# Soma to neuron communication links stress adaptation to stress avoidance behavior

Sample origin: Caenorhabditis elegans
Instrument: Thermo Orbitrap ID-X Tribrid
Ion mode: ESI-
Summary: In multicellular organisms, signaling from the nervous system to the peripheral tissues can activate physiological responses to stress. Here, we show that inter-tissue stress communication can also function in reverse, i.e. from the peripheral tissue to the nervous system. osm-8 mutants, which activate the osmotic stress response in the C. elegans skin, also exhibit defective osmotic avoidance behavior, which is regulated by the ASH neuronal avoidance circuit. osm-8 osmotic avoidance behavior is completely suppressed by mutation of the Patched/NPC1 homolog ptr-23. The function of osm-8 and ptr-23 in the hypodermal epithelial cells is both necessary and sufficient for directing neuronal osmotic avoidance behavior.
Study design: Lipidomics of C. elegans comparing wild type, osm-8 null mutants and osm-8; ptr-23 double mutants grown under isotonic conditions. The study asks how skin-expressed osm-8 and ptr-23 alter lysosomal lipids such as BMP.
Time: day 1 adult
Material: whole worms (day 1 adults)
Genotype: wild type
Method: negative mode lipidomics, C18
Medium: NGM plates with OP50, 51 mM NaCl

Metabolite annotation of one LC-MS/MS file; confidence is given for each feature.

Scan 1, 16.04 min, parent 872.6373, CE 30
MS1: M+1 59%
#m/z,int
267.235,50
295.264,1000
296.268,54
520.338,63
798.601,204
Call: Lipid: PC 19:1_19:1 (C46H88NO8P, [M+CH3COO]-).
Peak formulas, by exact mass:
- 295.264 = C19H35O2-
- 798.601 = C45H85NO8P-

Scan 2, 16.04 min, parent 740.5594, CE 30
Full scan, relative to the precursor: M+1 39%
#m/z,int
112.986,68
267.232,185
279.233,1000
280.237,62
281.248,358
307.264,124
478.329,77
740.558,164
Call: Likely formula C42H80NO7P ([M-H]-, ion C42H79NO7P-). Confidence 0.91.
Peak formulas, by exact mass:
- 279.233 = C18H31O2-
- 281.248 = C18H33O2-
- 307.264 = C20H35O2-
- 478.329 = C24H49NO6P-
- 740.558 = C42H79NO7P- (precursor)

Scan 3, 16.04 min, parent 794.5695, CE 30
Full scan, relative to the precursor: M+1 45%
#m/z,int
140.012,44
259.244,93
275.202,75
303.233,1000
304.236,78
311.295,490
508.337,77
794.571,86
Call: phosphatidylethanolamine; PE 20:0_20:4; C45H82NO8P; [M-H]-.
Peak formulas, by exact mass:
- 140.012 = C2H7NO4P-
- 259.244 = C19H31-
- 275.202 = C18H27O2-
- 303.233 = C20H31O2-
- 311.295 = C20H39O2-
- 794.571 = C45H81NO8P- (precursor)

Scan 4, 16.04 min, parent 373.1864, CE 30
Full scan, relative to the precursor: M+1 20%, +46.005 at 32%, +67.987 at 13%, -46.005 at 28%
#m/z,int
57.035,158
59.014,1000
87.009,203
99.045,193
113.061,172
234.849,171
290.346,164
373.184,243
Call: The ion is C18H29O8-. Confidence 0.98.
Peak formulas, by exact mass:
- 57.035 = C3H5O-
- 59.014 = C2H3O2-
- 87.009 = C3H3O3-
- 99.045 = C5H7O2-
- 113.061 = C6H9O2-
- 373.184 = C18H29O8- (precursor)

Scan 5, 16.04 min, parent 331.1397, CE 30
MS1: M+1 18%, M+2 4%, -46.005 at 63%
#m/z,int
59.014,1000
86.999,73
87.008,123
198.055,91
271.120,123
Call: The ion is C15H23O8-. Confidence 0.99.
Peak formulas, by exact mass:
- 59.014 = C2H3O2-
- 87.008 = C3H3O3-

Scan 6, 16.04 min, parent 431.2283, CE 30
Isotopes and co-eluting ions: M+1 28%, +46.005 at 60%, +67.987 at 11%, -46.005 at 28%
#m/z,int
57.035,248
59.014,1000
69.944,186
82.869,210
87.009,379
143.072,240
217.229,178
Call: The ion is C21H35O9-. Confidence 0.96.
Peak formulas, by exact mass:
- 57.035 = C3H5O-
- 59.014 = C2H3O2-
- 87.009 = C3H3O3-
- 143.072 = C7H11O3-

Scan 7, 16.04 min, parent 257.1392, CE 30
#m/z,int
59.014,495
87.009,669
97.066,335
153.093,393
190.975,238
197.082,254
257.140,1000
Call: The ion is C13H21O5-. Confidence 0.97.
Peak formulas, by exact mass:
- 59.014 = C2H3O2-
- 87.009 = C3H3O3-
- 97.066 = C6H9O-
- 153.093 = C9H13O2-
- 197.082 = C10H13O4-
- 257.140 = C13H21O5- (precursor)

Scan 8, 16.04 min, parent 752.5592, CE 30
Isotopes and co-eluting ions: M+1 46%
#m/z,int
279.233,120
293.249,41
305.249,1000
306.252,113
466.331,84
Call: Likely formula C43H80NO7P ([M-H]-, ion C43H79NO7P-). Class: Glycerophospholipids. Confidence 0.99.
Peak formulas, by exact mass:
- 279.233 = C18H31O2-
- 293.249 = C19H33O2-
- 305.249 = C20H33O2-
- 466.331 = C23H49NO6P-

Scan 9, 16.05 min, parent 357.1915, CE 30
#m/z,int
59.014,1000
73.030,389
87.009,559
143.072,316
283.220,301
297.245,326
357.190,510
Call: The ion is C18H29O7-. Confidence 0.98.
Peak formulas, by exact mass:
- 59.014 = C2H3O2-
- 73.030 = C3H5O2-
- 87.009 = C3H3O3-
- 143.072 = C7H11O3-
- 357.190 = C18H29O7- (precursor)

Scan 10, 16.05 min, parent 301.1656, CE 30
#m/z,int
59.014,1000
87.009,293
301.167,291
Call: The ion is C15H25O6-. Confidence 1.00.
Peak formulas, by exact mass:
- 59.014 = C2H3O2-
- 87.009 = C3H3O3-
- 301.167 = C15H25O6- (precursor)

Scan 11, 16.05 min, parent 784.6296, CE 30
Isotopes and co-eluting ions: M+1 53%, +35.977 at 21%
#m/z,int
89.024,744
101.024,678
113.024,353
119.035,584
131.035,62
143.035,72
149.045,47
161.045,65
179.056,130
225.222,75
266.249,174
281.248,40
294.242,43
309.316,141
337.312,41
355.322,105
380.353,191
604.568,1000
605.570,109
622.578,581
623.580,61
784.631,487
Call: [M-H]- of HexCer 39:1;O3, C45H87NO9. Confidence 0.92.
Peak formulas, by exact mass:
- 89.024 = C3H5O3-
- 101.024 = C4H5O3-
- 113.024 = C5H5O3-
- 119.035 = C4H7O4-
- 131.035 = C5H7O4-
- 143.035 = C6H7O4-
- 149.045 = C5H9O5-
- 161.045 = C6H9O5-
- 179.056 = C6H11O6-
- 225.222 = C15H29O-
- 266.249 = C17H32NO-
- 281.248 = C18H33O2-
- 309.316 = C21H41O-
- 355.322 = C22H43O3-
- 380.353 = C24H46NO2-
- 604.568 = C39H74NO3-
- 622.578 = C39H76NO4-
- 784.631 = C45H86NO9- (precursor)

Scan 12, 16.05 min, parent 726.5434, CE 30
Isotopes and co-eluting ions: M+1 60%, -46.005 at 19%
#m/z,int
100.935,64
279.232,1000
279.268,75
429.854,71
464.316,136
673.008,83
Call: The ion is C41H77NO7P-. Class: Glycerophospholipids. Confidence 0.98.
Peak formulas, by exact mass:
- 279.232 = C18H31O2-
- 464.316 = C23H47NO6P-

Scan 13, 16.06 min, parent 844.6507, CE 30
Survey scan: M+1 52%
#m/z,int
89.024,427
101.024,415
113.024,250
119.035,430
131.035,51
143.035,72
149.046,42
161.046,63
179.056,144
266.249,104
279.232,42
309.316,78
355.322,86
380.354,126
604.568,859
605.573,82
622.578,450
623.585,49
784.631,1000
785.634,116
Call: Likely formula C45H87NO9 ([M+CH3COO]-, ion C47H90NO11-). Confidence 0.99.
Peak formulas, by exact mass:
- 89.024 = C3H5O3-
- 101.024 = C4H5O3-
- 113.024 = C5H5O3-
- 119.035 = C4H7O4-
- 131.035 = C5H7O4-
- 143.035 = C6H7O4-
- 149.046 = C5H9O5-
- 161.046 = C6H9O5-
- 179.056 = C6H11O6-
- 266.249 = C17H32NO-
- 279.232 = C18H31O2-
- 309.316 = C21H41O-
- 355.322 = C22H43O3-
- 380.354 = C24H46NO2-
- 604.568 = C39H74NO3-
- 622.578 = C39H76NO4-
- 784.631 = C45H86NO9-

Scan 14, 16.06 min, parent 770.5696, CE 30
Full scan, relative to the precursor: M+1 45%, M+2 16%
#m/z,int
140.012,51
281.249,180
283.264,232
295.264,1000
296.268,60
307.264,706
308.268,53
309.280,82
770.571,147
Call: Head-group and chain ions give phosphatidylethanolamine: PE 19:1_19:1, C43H82NO8P, [M-H]-.
Peak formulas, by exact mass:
- 140.012 = C2H7NO4P-
- 281.249 = C18H33O2-
- 283.264 = C18H35O2-
- 295.264 = C19H35O2-
- 307.264 = C20H35O2-
- 309.280 = C20H37O2-
- 770.571 = C43H81NO8P- (precursor)

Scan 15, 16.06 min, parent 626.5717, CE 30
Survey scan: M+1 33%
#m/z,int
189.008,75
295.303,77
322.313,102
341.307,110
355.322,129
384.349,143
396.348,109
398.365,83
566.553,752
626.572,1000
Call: The ion is C38H76NO5-. Confidence 0.96.
Peak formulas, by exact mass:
- 341.307 = C21H41O3-
- 355.322 = C22H43O3-
- 396.348 = C24H46NO3-
- 398.365 = C24H48NO3-
- 566.553 = C36H72NO3-
- 626.572 = C38H76NO5- (precursor)

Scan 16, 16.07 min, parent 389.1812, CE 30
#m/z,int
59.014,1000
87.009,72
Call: The ion is C18H29O9-. Confidence 0.97.
Peak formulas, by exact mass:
- 59.014 = C2H3O2-
- 87.009 = C3H3O3-

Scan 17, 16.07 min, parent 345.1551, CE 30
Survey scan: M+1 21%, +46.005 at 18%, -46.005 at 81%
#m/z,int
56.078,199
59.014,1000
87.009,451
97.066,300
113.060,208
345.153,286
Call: The ion is C16H25O8-. Confidence 0.98.
Peak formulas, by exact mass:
- 59.014 = C2H3O2-
- 87.009 = C3H3O3-
- 97.066 = C6H9O-
- 113.060 = C6H9O2-
- 345.153 = C16H25O8- (precursor)

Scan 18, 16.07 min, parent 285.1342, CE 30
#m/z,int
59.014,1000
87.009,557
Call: The ion is C14H21O6-. Confidence 0.98.
Peak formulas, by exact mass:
- 59.014 = C2H3O2-
- 87.009 = C3H3O3-

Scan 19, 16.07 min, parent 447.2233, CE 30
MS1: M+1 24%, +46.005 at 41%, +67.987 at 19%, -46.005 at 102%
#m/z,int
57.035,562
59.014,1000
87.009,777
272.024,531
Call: The ion is C21H35O10-. Confidence 0.96.
Peak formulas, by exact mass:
- 57.035 = C3H5O-
- 59.014 = C2H3O2-
- 87.009 = C3H3O3-

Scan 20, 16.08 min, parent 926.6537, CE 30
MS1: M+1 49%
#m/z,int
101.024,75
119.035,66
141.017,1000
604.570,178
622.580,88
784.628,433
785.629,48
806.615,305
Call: Not annotated.

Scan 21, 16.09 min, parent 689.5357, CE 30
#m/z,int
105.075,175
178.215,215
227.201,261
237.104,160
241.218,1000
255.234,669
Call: No confident match or formula.

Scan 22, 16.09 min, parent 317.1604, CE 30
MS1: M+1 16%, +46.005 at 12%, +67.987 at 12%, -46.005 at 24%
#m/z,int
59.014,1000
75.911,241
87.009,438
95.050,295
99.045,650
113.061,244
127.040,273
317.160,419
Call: The ion is C15H25O7-. Confidence 0.92.
Peak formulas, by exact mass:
- 59.014 = C2H3O2-
- 87.009 = C3H3O3-
- 95.050 = C6H7O-
- 99.045 = C5H7O2-
- 113.061 = C6H9O2-
- 127.040 = C6H7O3-
- 317.160 = C15H25O7- (precursor)

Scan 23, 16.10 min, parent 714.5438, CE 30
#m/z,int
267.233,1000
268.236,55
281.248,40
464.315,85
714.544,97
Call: Likely formula C40H78NO7P ([M-H]-, ion C40H77NO7P-). Class: Glycerophospholipids. Confidence 0.99.
Peak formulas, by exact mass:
- 267.233 = C17H31O2-
- 281.248 = C18H33O2-
- 464.315 = C23H47NO6P-
- 714.544 = C40H77NO7P- (precursor)

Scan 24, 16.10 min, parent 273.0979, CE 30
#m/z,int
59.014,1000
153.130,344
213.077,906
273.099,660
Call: The ion is C12H17O7-. Confidence 0.97.
Peak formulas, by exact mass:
- 59.014 = C2H3O2-
- 213.077 = C10H13O5-
- 273.099 = C12H17O7- (precursor)

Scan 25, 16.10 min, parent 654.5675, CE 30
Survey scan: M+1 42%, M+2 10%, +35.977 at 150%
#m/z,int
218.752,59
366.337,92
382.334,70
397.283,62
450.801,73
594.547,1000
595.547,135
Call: The ion is C39H76NO6-. Confidence 0.99.
Peak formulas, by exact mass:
- 366.337 = C23H44NO2-
- 382.334 = C23H44NO3-
- 594.547 = C37H72NO4-
